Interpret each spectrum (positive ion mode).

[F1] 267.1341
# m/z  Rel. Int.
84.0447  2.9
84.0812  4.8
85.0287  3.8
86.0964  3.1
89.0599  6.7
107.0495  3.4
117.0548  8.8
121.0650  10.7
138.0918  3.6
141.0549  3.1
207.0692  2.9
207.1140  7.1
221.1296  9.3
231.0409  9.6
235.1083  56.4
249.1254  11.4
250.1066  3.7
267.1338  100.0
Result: Composition C13H19N2O4+; not identified further. Confidence 0.99. It comes off at 2.2 min.
Annotated peaks: 84.0447 C4H6NO+; 84.0812 C5H10N+; 85.0287 C4H5O2+; 86.0964 C5H12N+; 89.0599 C4H9O2+; 107.0495 C7H7O+; 117.0548 C5H9O3+; 121.0650 C8H9O+; 138.0918 C8H12NO+; 141.0549 C7H9O3+; 207.1140 C11H15N2O2+ (loss of C2H4O2); 221.1296 C12H17N2O2+ (loss of CH2O2); 235.1083 C12H15N2O3+ (loss of CH4O); 250.1066 C13H16NO4+ (loss of NH3); 267.1338 C13H19N2O4+ (precursor)

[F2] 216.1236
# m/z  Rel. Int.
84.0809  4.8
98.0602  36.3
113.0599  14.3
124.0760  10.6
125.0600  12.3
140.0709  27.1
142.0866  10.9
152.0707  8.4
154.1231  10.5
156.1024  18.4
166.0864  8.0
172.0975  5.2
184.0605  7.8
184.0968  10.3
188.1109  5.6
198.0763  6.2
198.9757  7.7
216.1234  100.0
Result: Composition C10H18NO4+; not identified further. Confidence 1.00. It comes off at 2.2 min.
Annotated peaks: 84.0809 C5H10N+; 98.0602 C5H8NO+; 113.0599 C6H9O2+; 124.0760 C7H10NO+ (loss of C3H8O3); 125.0600 C7H9O2+ (loss of C3H9NO2); 140.0709 C7H10NO2+ (loss of C3H8O2); 142.0866 C7H12NO2+ (loss of C3H6O2); 152.0707 C8H10NO2+ (loss of C2H8O2); 154.1231 C9H16NO+ (loss of CH2O3); 156.1024 C8H14NO2+ (loss of C2H4O2); 166.0864 C9H12NO2+ (loss of CH6O2); 172.0975 C8H14NO3+ (loss of C2H4O); 184.0968 C9H14NO3+ (loss of CH4O); 216.1234 C10H18NO4+ (precursor)

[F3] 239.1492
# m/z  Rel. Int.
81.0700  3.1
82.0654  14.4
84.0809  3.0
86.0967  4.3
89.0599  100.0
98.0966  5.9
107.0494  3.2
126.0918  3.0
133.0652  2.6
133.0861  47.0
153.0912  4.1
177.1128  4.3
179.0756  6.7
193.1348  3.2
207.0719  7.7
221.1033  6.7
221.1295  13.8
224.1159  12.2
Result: Composition C10H23O6+; not identified further. May be an in-source fragment. Confidence 0.99. It comes off at 2.5 min.
Annotated peaks: 89.0599 C4H9O2+; 133.0861 C6H13O3+; 153.0912 C9H13O2+ (loss of CH10O4); 177.1128 C8H17O4+ (loss of C2H6O2)

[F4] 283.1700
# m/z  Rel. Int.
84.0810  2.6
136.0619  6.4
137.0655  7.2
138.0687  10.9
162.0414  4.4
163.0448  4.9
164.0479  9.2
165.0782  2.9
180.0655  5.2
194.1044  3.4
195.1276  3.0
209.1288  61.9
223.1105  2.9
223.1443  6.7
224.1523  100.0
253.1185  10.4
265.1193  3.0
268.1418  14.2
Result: Unknown. It comes off at 2.4 min.

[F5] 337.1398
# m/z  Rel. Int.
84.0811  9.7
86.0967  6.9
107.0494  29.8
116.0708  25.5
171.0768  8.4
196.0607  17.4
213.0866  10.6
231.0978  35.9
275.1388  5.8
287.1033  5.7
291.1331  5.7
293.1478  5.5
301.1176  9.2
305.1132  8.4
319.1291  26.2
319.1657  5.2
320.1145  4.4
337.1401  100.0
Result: Ion C16H21N2O6+, likely [M+H]+ of C16H20N2O6; structure open. Confidence 0.83. It comes off at 2.3 min.
Annotated peaks: 84.0811 C5H10N+; 86.0967 C5H12N+; 107.0494 C7H7O+; 116.0708 C5H10NO2+; 171.0768 C7H11N2O3+; 196.0607 C9H10NO4+; 213.0866 C9H13N2O4+; 231.0978 C9H15N2O5+; 275.1388 C15H19N2O3+ (loss of CH2O3); 287.1033 C15H15N2O4+ (loss of CH6O2); 291.1331 C15H19N2O4+ (loss of CH2O2); 301.1176 C16H17N2O4+ (loss of 2 H2O); 305.1132 C15H17N2O5+ (loss of CH4O); 319.1291 C16H19N2O5+ (loss of H2O); 320.1145 C16H18NO6+ (loss of NH3); 337.1401 C16H21N2O6+ (precursor)

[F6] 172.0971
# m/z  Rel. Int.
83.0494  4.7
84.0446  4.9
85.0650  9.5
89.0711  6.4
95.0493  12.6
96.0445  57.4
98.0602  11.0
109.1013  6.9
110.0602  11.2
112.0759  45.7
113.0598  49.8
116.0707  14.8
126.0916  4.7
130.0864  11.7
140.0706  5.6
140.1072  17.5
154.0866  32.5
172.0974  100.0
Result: Composition C8H14NO3+; not identified further. Confidence 0.99. It comes off at 2.2 min.
Annotated peaks: 83.0494 C5H7O+ (loss of C3H7NO2); 84.0446 C4H6NO+ (loss of C4H8O2); 85.0650 C5H9O+ (loss of C3H5NO2); 95.0493 C6H7O+ (loss of C2H7NO2); 96.0445 C5H6NO+ (loss of C3H8O2); 98.0602 C5H8NO+ (loss of C3H6O2); 110.0602 C6H8NO+ (loss of C2H6O2); 112.0759 C6H10NO+ (loss of C2H4O2); 113.0598 C6H9O2+ (loss of C2H5NO); 116.0707 C5H10NO2+ (loss of C3H4O); 126.0916 C7H12NO+ (loss of CH2O2); 130.0864 C6H12NO2+ (loss of C2H2O); 140.0706 C7H10NO2+ (loss of CH4O); 154.0866 C8H12NO2+ (loss of H2O); 172.0974 C8H14NO3+ (precursor)

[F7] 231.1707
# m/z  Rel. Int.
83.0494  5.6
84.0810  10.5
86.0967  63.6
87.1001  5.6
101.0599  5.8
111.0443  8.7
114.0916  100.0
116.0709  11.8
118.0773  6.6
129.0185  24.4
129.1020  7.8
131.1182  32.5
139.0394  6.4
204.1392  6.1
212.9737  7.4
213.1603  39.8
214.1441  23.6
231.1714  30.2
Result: Ion C11H23N2O3+, likely [M+H]+ of C11H22N2O3; structure open. Confidence 0.84. It comes off at 2.2 min.
Annotated peaks: 83.0494 C5H7O+; 84.0810 C5H10N+; 86.0967 C5H12N+; 101.0599 C5H9O2+; 111.0443 C6H7O2+; 114.0916 C6H12NO+; 116.0709 C5H10NO2+; 129.1020 C6H13N2O+; 131.1182 C6H15N2O+; 213.1603 C11H21N2O2+ (loss of H2O); 214.1441 C11H20NO3+ (loss of NH3); 231.1714 C11H23N2O3+ (precursor)

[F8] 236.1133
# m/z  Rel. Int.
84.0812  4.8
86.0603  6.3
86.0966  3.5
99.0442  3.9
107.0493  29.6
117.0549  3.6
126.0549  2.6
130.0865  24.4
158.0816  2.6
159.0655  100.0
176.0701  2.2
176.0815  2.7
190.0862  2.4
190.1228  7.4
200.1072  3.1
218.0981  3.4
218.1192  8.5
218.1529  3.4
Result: Composition C9H18NO6+; not identified further. Confidence 1.00. It comes off at 2.1 min.
Annotated peaks: 107.0493 C7H7O+; 159.0655 C7H11O4+ (loss of C2H7NO2)

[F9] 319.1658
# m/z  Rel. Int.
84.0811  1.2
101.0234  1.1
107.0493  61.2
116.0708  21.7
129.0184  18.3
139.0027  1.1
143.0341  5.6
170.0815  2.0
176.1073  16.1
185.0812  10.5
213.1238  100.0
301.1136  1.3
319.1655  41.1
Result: Ion C17H23N2O4+, likely [M+H]+ of C17H22N2O4; structure open. Confidence 0.86. It comes off at 2.1 min.
Annotated peaks: 107.0493 C7H7O+; 116.0708 C5H10NO2+; 129.0184 C5H5O4+; 143.0341 C6H7O4+; 176.1073 C11H14NO+; 185.0812 C9H13O4+; 213.1238 C10H17N2O3+; 319.1655 C17H23N2O4+ (precursor)

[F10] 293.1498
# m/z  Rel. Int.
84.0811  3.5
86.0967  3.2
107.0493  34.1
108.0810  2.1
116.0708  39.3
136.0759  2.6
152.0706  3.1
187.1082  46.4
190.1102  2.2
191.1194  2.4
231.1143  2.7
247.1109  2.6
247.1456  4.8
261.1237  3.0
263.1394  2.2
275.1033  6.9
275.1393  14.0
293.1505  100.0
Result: Composition C15H21N2O4+; not identified further. Confidence 0.99. It comes off at 2.3 min.
Annotated peaks: 84.0811 C5H10N+; 86.0967 C5H12N+; 107.0493 C7H7O+; 108.0810 C7H10N+; 116.0708 C5H10NO2+; 136.0759 C8H10NO+; 152.0706 C8H10NO2+; 187.1082 C8H15N2O3+; 261.1237 C14H17N2O3+ (loss of CH4O); 263.1394 C14H19N2O3+ (loss of CH2O); 275.1393 C15H19N2O3+ (loss of H2O); 293.1505 C15H21N2O4+ (precursor)

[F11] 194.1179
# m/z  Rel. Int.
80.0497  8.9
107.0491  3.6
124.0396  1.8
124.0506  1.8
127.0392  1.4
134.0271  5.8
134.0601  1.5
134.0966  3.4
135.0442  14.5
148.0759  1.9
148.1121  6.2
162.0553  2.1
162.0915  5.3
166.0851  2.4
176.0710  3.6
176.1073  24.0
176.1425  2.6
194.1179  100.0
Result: Ion C11H16NO2+, likely [M+H]+ of C11H15NO2; structure open. Confidence 0.90. It comes off at 2.2 min.
Annotated peaks: 80.0497 C5H6N+; 107.0491 C7H7O+ (loss of C4H9NO); 124.0396 C6H6NO2+ (loss of C5H10); 134.0601 C8H8NO+ (loss of C3H8O); 134.0966 C9H12N+ (loss of C2H4O2); 135.0442 C8H7O2+ (loss of C3H9N); 148.0759 C9H10NO+ (loss of C2H6O); 148.1121 C10H14N+ (loss of CH2O2); 162.0915 C10H12NO+ (loss of CH4O); 176.1073 C11H14NO+ (loss of H2O); 194.1179 C11H16NO2+ (precursor)

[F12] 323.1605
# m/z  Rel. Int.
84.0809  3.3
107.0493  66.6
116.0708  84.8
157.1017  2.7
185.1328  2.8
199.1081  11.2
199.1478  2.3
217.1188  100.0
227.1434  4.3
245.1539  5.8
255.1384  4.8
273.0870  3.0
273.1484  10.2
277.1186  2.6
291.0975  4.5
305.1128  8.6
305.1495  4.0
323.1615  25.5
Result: Ion C16H23N2O5+, likely [M+H]+ of C16H22N2O5; structure open. Confidence 0.95. It comes off at 2.2 min.
Annotated peaks: 107.0493 C7H7O+; 116.0708 C5H10NO2+; 199.1081 C9H15N2O3+; 217.1188 C9H17N2O4+; 323.1615 C16H23N2O5+ (precursor)

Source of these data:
Source given for the study: environmental samples
Instrument: Q Exactive
Setting: coral reef, Moorea
Material: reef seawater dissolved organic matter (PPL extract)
Extract: solid-phase extraction (PPL)
Dataset: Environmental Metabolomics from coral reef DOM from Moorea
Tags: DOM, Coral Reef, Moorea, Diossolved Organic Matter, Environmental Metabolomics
